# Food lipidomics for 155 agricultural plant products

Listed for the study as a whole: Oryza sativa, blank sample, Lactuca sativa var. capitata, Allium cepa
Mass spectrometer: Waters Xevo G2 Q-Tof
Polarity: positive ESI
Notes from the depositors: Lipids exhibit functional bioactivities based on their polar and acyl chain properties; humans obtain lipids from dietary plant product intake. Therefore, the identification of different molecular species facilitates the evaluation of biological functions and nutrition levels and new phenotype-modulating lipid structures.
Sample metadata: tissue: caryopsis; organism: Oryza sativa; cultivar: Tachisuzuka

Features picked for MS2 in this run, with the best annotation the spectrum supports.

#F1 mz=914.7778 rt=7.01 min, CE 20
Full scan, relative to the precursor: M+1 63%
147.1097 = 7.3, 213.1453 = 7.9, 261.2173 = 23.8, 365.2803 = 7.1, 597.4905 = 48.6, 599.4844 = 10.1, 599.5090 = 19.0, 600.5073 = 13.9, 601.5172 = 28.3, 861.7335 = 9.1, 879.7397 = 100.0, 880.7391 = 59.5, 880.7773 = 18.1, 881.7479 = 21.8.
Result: The ion is C57H104NO7+. Likely class: Glycerolipids.
Assigned peaks: 597.4905 C39H65O4+ | 601.5172 C39H69O4+ | 861.7335 C57H97O5+ (loss of 2 H2O + NH3) | 879.7397 C57H99O6+ (loss of H2O + NH3) | 880.7391 C56H98NO6+ (loss of CH6O) | 881.7479 C56H99NO6+•

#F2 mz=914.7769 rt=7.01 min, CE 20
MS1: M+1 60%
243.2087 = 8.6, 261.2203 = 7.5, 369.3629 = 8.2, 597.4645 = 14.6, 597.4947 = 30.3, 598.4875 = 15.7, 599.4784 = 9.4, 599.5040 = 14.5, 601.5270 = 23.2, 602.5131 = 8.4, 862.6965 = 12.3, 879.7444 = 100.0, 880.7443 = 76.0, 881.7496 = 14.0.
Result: The ion is C57H104NO7+. Likely class: Glycerolipids.
Assigned peaks: 261.2203 C18H29O+ | 599.5040 C39H67O4+ | 602.5131 C38H68NO4+ | 879.7444 C57H99O6+ (loss of H2O + NH3) | 880.7443 C56H98NO6+ (loss of CH6O)

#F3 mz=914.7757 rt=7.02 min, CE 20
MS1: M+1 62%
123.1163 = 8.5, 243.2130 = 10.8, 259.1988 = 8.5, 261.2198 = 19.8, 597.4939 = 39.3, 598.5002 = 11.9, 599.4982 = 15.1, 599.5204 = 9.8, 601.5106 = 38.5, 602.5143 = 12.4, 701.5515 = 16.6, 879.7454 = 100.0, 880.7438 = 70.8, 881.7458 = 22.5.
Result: The ion is C57H104NO7+. Likely class: Glycerolipids.
Assigned peaks: 123.1163 C9H15+ | 261.2198 C18H29O+ | 879.7454 C57H99O6+ (loss of H2O + NH3) | 880.7438 C56H98NO6+ (loss of CH6O)

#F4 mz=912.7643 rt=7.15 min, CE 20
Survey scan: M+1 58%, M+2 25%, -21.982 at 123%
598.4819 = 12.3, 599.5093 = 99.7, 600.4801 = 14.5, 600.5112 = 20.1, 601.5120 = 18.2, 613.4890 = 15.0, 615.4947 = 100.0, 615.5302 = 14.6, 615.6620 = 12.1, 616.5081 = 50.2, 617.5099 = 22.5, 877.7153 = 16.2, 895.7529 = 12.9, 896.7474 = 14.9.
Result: The ion is C55H103NNaO7+. Another ion of the same compound would help confirm this.
Assigned peaks: 598.4819 C36H65NNaO4+ | 615.5302 C38H72NaO4+ | 616.5081 C39H68O5+• | 896.7474 C55H101NaO7+•

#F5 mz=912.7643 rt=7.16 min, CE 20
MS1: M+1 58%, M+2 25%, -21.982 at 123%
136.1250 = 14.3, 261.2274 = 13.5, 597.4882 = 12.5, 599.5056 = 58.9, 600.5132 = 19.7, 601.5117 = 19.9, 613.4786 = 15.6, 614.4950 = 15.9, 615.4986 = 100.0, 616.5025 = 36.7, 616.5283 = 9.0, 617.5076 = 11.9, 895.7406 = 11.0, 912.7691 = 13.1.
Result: The ion is C55H103NNaO7+. Another ion of the same compound would help confirm this.
Assigned peaks: 597.4882 C37H66NaO4+ | 599.5056 C39H67O4+ | 600.5132 C39H68O4+• | 613.4786 C37H66NaO5+ | 614.4950 C33H69NNaO7+ | 895.7406 C55H100NaO7+ (loss of NH3) | 912.7691 C55H103NNaO7+ (precursor)

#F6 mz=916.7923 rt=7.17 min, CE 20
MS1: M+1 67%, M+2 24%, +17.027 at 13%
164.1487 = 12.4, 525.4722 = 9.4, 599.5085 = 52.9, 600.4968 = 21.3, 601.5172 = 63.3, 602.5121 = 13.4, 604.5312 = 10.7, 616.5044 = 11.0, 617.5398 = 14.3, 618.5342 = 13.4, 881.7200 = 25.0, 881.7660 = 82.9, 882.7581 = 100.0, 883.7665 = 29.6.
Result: The ion is C57H106NO7+. Likely class: Glycerolipids.
Assigned peaks: 600.4968 C38H66NO4+ | 601.5172 C39H69O4+ | 604.5312 C38H70NO4+ | 616.5044 C39H68O5+• | 617.5398 C39H71NO4+• | 618.5342 C35H72NO7+ | 882.7581 C56H100NO6+ (loss of CH6O) | 883.7665 C56H101NO6+•

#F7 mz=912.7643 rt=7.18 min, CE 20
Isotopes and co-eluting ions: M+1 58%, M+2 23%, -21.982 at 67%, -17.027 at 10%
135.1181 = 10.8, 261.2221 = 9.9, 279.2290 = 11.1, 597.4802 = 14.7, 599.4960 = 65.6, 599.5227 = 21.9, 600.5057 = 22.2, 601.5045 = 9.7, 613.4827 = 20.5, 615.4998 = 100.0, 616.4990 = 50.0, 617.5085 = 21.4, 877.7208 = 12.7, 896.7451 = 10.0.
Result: The ion is C55H103NNaO7+. Another ion of the same compound would help confirm this.
Assigned peaks: 261.2221 C18H29O+ | 279.2290 C16H32NaO2+ | 599.5227 C36H71O6+ | 601.5045 C35H69O7+ | 613.4827 C37H66NaO5+ | 617.5085 C37H70NaO5+

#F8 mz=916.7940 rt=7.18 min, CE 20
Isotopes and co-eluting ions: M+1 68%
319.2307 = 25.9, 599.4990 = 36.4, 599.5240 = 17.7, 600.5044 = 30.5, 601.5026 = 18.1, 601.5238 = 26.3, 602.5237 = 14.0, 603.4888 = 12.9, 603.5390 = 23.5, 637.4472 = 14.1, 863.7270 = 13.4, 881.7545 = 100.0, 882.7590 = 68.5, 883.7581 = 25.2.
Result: The ion is C57H106NO7+. Likely class: Glycerolipids.
Assigned peaks: 319.2307 C23H29N+• | 599.5240 C36H71O6+ | 601.5026 C35H69O7+ | 602.5237 C39H70O4+• | 603.4888 C37H65NO5+• | 881.7545 C57H101O6+ (loss of H2O + NH3) | 882.7590 C56H100NO6+ (loss of CH6O)

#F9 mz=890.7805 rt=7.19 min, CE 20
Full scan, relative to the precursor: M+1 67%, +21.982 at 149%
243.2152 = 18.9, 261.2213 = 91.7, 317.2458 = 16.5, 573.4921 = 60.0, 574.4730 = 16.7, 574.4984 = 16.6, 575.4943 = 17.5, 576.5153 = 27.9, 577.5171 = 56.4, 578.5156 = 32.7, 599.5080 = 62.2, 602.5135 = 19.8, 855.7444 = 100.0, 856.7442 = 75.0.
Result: The ion is C55H104NO7+. Likely class: Glycerolipids.
Assigned peaks: 261.2213 C18H29O+ | 317.2458 C21H33O2+ | 577.5171 C37H69O4+ | 578.5156 C36H68NO4+ | 602.5135 C38H68NO4+ | 855.7444 C55H99O6+ (loss of H2O + NH3) | 856.7442 C54H98NO6+ (loss of CH6O)

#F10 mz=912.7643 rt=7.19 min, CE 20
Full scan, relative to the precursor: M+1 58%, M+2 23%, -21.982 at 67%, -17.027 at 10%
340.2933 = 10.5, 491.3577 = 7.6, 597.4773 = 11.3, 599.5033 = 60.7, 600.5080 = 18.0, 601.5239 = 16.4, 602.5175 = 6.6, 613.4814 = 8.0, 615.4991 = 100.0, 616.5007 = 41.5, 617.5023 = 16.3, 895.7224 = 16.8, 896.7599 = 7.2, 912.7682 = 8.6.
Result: The ion is C55H103NNaO7+. Another ion of the same compound would help confirm this.
Assigned peaks: 602.5175 C38H68NO4+ | 613.4814 C37H66NaO5+ | 912.7682 C55H103NNaO7+ (precursor)

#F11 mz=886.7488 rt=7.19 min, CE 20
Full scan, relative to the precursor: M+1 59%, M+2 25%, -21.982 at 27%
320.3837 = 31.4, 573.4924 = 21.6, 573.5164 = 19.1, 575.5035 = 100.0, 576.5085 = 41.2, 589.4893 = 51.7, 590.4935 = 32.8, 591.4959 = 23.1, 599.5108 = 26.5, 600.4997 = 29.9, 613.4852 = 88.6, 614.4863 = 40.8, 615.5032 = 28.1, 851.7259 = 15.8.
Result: The ion is C55H100NO7+. Likely class: Glycerolipids.
Assigned peaks: 575.5035 C37H67O4+ | 590.4935 C37H66O5+• | 591.4959 C37H67O5+ | 600.4997 C38H66NO4+ | 613.4852 C39H65O5+

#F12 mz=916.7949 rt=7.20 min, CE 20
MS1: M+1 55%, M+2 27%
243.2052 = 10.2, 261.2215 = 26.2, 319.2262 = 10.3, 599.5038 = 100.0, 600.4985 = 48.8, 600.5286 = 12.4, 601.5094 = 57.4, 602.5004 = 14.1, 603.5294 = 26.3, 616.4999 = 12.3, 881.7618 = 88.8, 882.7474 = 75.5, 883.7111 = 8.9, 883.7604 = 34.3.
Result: The ion is C57H106NO7+. Likely class: Glycerolipids.
Assigned peaks: 261.2215 C18H29O+ | 319.2262 C20H31O3+ | 599.5038 C39H67O4+ | 600.4985 C38H66NO4+ | 601.5094 C38H67NO4+• | 602.5004 C34H68NO7+ | 881.7618 C57H101O6+ (loss of H2O + NH3) | 883.7604 C56H101NO6+•

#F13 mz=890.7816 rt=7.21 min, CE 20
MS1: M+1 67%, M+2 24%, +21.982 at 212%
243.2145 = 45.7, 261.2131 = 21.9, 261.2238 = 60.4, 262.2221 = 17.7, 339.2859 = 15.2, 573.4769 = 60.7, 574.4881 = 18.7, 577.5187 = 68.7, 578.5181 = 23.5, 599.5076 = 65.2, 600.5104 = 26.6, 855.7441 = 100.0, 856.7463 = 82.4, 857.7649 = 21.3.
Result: The ion is C55H104NO7+. Likely class: Glycerolipids.
Assigned peaks: 573.4769 C36H63NO4+• | 577.5187 C37H69O4+ | 855.7441 C55H99O6+ (loss of H2O + NH3) | 856.7463 C55H100O6+•

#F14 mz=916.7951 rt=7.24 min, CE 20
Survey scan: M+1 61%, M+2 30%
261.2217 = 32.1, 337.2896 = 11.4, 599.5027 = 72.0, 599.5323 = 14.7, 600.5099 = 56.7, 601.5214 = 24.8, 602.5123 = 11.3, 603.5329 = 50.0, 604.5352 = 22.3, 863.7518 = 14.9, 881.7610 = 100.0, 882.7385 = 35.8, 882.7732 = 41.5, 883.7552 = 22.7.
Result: Tentative: TG 54:4;O (C57H102O7, [M+NH4]+). Compound class: triacylglycerol.
Assigned peaks: 261.2217 C18H29O+ | 599.5027 C39H67O4+ | 600.5099 C39H68O4+• | 601.5214 C39H69O4+ | 603.5329 C39H71O4+ | 863.7518 C57H99O5+ (loss of 2 H2O + NH3) | 881.7610 C57H101O6+ (loss of H2O + NH3)

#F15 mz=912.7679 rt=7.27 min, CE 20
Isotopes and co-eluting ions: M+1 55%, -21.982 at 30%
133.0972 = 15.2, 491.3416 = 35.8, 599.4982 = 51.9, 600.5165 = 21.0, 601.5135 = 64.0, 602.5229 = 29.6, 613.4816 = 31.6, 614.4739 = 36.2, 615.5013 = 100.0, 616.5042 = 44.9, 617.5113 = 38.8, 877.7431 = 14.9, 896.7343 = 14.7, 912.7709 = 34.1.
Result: The ion is C57H102NO7+. Likely class: Glycerolipids.
Assigned peaks: 491.3416 C32H45NO3+• | 600.5165 C35H70NO6+ | 613.4816 C39H65O5+ | 615.5013 C39H67O5+ | 617.5113 C39H69O5+ | 896.7343 C56H98NO7+ (loss of CH4) | 912.7709 C57H102NO7+ (precursor)

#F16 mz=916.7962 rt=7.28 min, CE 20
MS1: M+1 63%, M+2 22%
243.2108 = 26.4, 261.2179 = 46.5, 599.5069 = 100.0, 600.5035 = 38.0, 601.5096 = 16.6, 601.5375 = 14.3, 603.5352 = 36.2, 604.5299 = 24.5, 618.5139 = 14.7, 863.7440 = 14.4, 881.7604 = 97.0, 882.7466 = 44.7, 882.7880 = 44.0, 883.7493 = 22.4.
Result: The ion is C57H106NO7+. Likely class: Glycerolipids.
Assigned peaks: 243.2108 C18H27+ | 599.5069 C39H67O4+ | 601.5375 C36H73O6+ | 603.5352 C39H71O4+ | 604.5299 C38H70NO4+ | 863.7440 C57H99O5+ (loss of 2 H2O + NH3) | 881.7604 C57H101O6+ (loss of H2O + NH3)

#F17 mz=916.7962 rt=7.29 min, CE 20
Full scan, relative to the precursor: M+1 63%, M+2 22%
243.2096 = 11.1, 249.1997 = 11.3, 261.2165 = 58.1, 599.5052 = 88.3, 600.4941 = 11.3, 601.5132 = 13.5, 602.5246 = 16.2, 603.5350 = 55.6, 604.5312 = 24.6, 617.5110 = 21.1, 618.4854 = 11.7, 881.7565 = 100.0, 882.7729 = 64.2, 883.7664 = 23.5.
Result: The ion is C57H106NO7+. Likely class: Glycerolipids.
Assigned peaks: 243.2096 C18H27+ | 599.5052 C39H67O4+ | 602.5246 C39H70O4+• | 603.5350 C39H71O4+ | 604.5312 C38H70NO4+ | 617.5110 C39H69O5+ | 618.4854 C38H66O6+• | 881.7565 C57H101O6+ (loss of H2O + NH3) | 883.7664 C56H101NO6+•

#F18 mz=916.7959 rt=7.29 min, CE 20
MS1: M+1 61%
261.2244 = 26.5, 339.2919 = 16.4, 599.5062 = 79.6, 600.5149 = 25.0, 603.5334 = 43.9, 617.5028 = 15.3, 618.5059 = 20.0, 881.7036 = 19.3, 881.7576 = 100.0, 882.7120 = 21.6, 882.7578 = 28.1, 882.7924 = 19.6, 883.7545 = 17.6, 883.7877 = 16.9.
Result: The ion is C57H106NO7+. Likely class: Glycerolipids.
Assigned peaks: 339.2919 C24H37N+• | 599.5062 C39H67O4+ | 600.5149 C39H68O4+• | 603.5334 C39H71O4+ | 617.5028 C38H67NO5+• | 618.5059 C38H68NO5+ | 881.7576 C57H101O6+ (loss of H2O + NH3) | 882.7578 C56H100NO6+ (loss of CH6O)

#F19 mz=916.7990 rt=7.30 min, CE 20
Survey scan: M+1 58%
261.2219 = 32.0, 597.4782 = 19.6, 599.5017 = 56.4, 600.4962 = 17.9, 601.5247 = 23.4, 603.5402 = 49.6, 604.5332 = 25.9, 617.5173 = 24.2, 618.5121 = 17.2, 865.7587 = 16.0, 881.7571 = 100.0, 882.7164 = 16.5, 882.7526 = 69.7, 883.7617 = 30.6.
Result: The ion is C57H106NO7+. Likely class: Glycerolipids.
Assigned peaks: 261.2219 C18H29O+ | 599.5017 C39H67O4+ | 604.5332 C38H70NO4+ | 617.5173 C39H69O5+ | 618.5121 C38H68NO5+ | 881.7571 C57H101O6+ (loss of H2O + NH3) | 882.7526 C56H100NO6+ (loss of CH6O) | 883.7617 C56H101NO6+•

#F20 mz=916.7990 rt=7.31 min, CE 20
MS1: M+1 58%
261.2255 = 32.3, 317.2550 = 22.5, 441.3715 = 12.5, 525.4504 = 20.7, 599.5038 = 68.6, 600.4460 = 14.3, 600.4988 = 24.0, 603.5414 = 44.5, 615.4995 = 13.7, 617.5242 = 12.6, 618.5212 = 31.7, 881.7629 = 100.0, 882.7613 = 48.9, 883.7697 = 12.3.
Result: The ion is C57H106NO7+. Likely class: Glycerolipids.
Assigned peaks: 441.3715 C30H49O2+ | 525.4504 C32H61O5+ | 599.5038 C39H67O4+ | 600.4988 C38H66NO4+ | 615.4995 C39H67O5+ | 618.5212 C39H70O5+• | 881.7629 C57H101O6+ (loss of H2O + NH3)
